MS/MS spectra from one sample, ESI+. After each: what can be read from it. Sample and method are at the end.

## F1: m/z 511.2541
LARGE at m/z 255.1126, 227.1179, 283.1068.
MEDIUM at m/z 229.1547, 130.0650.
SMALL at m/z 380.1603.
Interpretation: Likely formula C27H34N4O6 ([M+H]+, ion C27H35N4O6+). Retention 3.2 min.
Annotated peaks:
380.1603 C21H22N3O4+ loss of C6H13NO2
283.1068 C16H15N2O3+
255.1126 C15H15N2O2+
229.1547 C11H21N2O3+
227.1179 C14H15N2O+
130.0650 C9H8N+

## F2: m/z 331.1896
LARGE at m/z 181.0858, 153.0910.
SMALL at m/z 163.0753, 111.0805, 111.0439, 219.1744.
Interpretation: Ion formula C20H27O4+; adduct and structure open. Retention 5.3 min.
Annotated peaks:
219.1744 C15H23O+ loss of C5H4O3
181.0858 C10H13O3+ loss of C10H14O
163.0753 C10H11O2+ loss of C10H16O2
153.0910 C9H13O2+ loss of C11H14O2
111.0805 C7H11O+
111.0439 C6H7O2+

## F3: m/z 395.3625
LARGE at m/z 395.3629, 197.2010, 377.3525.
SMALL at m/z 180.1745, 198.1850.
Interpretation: Best ion formula, uncertain: C24H47N2O2+. Retention 4.8 min.
Annotated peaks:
395.3629 C24H47N2O2+ precursor
377.3525 C24H45N2O+ loss of H2O
198.1850 C12H24NO+ loss of C12H23NO
197.2010 C12H25N2+ loss of C12H22O2
180.1745 C12H22N+

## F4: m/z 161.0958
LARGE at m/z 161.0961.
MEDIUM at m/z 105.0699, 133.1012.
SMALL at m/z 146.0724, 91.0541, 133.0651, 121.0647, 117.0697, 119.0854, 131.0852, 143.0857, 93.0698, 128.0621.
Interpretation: Ion formula C11H13O+; adduct and structure open. Retention 5.2 min.
Annotated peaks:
161.0961 C11H13O+ precursor
146.0724 C10H10O+•
143.0857 C11H11+ loss of H2O
133.1012 C10H13+ loss of CO
133.0651 C9H9O+ loss of C2H4
131.0852 C10H11+ loss of CH2O
121.0647 C8H9O+ loss of C3H4
119.0854 C9H11+ loss of C2H2O
117.0697 C9H9+ loss of C2H4O
105.0699 C8H9+ loss of C3H4O
93.0698 C7H9+ loss of C4H4O
91.0541 C7H7+ loss of C4H6O

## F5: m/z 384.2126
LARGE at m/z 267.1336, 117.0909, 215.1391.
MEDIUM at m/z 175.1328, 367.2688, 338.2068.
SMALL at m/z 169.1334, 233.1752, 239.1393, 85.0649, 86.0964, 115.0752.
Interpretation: Likely formula C18H29N3O6 ([M+H]+, ion C18H30N3O6+). Retention 3.0 min.
Annotated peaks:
338.2068 C17H28N3O4+ loss of CH2O2
267.1336 C13H19N2O4+ loss of C5H11NO2
239.1393 C12H19N2O3+ loss of C6H11NO3
233.1752 C12H25O4+ loss of C6H5N3O2
215.1391 C10H19N2O3+ loss of C8H11NO3
175.1328 C9H19O3+
169.1334 C9H17N2O+
117.0909 C6H13O2+
115.0752 C6H11O2+
86.0964 C5H12N+
85.0649 C5H9O+

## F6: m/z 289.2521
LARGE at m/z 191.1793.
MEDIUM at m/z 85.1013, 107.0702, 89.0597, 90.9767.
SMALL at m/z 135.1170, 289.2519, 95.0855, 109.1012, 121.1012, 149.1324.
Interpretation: Ion formula C20H33O+; adduct and structure open. Retention 5.9 min.
Annotated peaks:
289.2519 C20H33O+ precursor
191.1793 C14H23+ loss of C6H10O
149.1324 C11H17+ loss of C9H16O
135.1170 C10H15+ loss of C10H18O
121.1012 C9H13+ loss of C11H20O
109.1012 C8H13+ loss of C12H20O
95.0855 C7H11+ loss of C13H22O
85.1013 C6H13+

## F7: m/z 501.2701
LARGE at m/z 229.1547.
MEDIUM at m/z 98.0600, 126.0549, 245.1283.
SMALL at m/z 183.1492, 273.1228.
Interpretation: Ion formula C26H37N4O6+; adduct and structure open. Retention 3.1 min.
Annotated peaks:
273.1228 C15H17N2O3+
245.1283 C14H17N2O2+
229.1547 C11H21N2O3+
183.1492 C10H19N2O+
126.0549 C6H8NO2+
98.0600 C5H8NO+

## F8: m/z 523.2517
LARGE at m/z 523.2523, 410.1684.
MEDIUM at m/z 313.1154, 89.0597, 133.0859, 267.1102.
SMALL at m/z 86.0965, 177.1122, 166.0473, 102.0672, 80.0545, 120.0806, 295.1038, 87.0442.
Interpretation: Likely formula C26H36N4O6 ([M+Na]+, ion C26H36N4NaO6+). Another ion of the same compound would help confirm this. Retention 3.1 min.
Annotated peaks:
523.2523 C26H36N4NaO6+ precursor
410.1684 C20H25N3NaO5+ loss of C6H11NO
267.1102 C14H16N2NaO2+
166.0473 C6H9NNaO3+
120.0806 C8H10N+
87.0442 C4H7O2+
86.0965 C5H12N+

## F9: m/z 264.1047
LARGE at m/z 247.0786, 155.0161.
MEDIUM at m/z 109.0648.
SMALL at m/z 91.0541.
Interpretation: Ion formula C14H18NO2S+; adduct and structure open. Class: Benzene and substituted derivatives. Retention 4.5 min.
Annotated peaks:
247.0786 C14H15O2S+ loss of NH3
155.0161 C7H7O2S+ loss of C7H11N
109.0648 C7H9O+ loss of C7H9NOS
91.0541 C7H7+ loss of C7H11NO2S

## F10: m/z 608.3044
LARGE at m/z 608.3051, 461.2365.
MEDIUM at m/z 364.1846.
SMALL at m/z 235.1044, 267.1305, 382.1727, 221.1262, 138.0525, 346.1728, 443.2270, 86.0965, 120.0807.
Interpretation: Likely formula C30H43N5O7 ([M+Na]+, ion C30H43N5NaO7+). Class: Polypeptides. Retention 3.0 min.
Annotated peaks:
608.3051 C30H43N5NaO7+ precursor
461.2365 C21H34N4NaO6+ loss of C9H9NO
364.1846 C16H27N3NaO5+
221.1262 C10H18N2NaO2+
138.0525 C5H9NNaO2+
120.0807 C8H10N+
86.0965 C5H12N+

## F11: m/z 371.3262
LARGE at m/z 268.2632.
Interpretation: Ion formula C21H43N2O3+; adduct and structure open. Retention 4.5 min.
Annotated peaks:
268.2632 C17H34NO+ loss of C4H9NO2

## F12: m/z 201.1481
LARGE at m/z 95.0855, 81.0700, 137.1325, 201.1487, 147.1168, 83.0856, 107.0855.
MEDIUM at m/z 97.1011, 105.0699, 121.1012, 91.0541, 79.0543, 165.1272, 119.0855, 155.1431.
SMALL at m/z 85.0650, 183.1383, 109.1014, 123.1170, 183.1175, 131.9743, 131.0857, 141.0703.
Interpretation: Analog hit: Brassylic acid | O=C(O)CCCCCCCCCCCC(=O)O | [M+H-H2O]+ | delta -26.0157 | -C2H2. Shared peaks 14, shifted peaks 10. That gives C11H21O3+. Treat the relationship as a lead only. Retention 3.4 min.
Annotated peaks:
201.1487 C11H21O3+ precursor
183.1383 C11H19O2+ loss of H2O
165.1272 C11H17O+ loss of 2 H2O
155.1431 C10H19O+ loss of CH2O2
147.1168 C11H15+ loss of 3 H2O
137.1325 C10H17+ loss of CH2O2 + H2O
131.0857 C10H11+ loss of CH10O3
123.1170 C9H15+ loss of C2H6O3
121.1012 C9H13+ loss of C2H8O3
119.0855 C9H11+ loss of C2H10O3
109.1014 C8H13+ loss of C3H8O3
107.0855 C8H11+ loss of C3H10O3
105.0699 C8H9+ loss of C3H12O3
97.1011 C7H13+ loss of C4H8O3
95.0855 C7H11+ loss of C4H10O3
91.0541 C7H7+ loss of C4H14O3
85.0650 C5H9O+ loss of C6H12O2
83.0856 C6H11+ loss of C5H10O3
81.0700 C6H9+ loss of C5H12O3
79.0543 C6H7+ loss of C5H14O3

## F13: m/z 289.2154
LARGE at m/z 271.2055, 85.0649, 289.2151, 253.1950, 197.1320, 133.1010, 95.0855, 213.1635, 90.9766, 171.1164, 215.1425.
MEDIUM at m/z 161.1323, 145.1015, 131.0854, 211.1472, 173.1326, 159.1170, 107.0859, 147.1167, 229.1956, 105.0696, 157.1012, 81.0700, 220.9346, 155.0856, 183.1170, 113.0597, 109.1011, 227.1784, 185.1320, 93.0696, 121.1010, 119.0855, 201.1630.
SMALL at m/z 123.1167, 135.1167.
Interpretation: Ion formula C19H29O2+; adduct and structure open. Retention 5.3 min.
Annotated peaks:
289.2151 C19H29O2+ precursor
271.2055 C19H27O+ loss of H2O
253.1950 C19H25+ loss of 2 H2O
229.1956 C17H25+ loss of C2H4O2
227.1784 C17H23+ loss of C2H6O2
215.1425 C15H19O+ loss of C4H10O
213.1635 C16H21+ loss of C3H8O2
211.1472 C16H19+ loss of C3H10O2
201.1630 C15H21+ loss of C4H8O2
185.1320 C14H17+ loss of C5H12O2
173.1326 C13H17+ loss of C6H12O2
171.1164 C13H15+ loss of C6H14O2
161.1323 C12H17+ loss of C7H12O2
159.1170 C12H15+ loss of C7H14O2
157.1012 C12H13+ loss of C7H16O2
155.0856 C12H11+ loss of C7H18O2
147.1167 C11H15+ loss of C8H14O2
145.1015 C11H13+ loss of C8H16O2
135.1167 C10H15+ loss of C9H14O2
133.1010 C10H13+ loss of C9H16O2
131.0854 C10H11+ loss of C9H18O2
123.1167 C9H15+ loss of C10H14O2
121.1010 C9H13+ loss of C10H16O2
119.0855 C9H11+ loss of C10H18O2
113.0597 C6H9O2+ loss of C13H20
109.1011 C8H13+ loss of C11H16O2
107.0859 C8H11+ loss of C11H18O2
105.0696 C8H9+ loss of C11H20O2
95.0855 C7H11+ loss of C12H18O2
93.0696 C7H9+ loss of C12H20O2
85.0649 C5H9O+
81.0700 C6H9+

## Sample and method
Source: Homo sapiens
MS platform: Q Exactive
Material: tooth powder
Extract: methanol-water (1:1)
Method: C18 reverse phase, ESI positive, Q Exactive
Clinical group: no disease reported
Data set: phase2 1000 teeth
Tags: Teeth, Stains
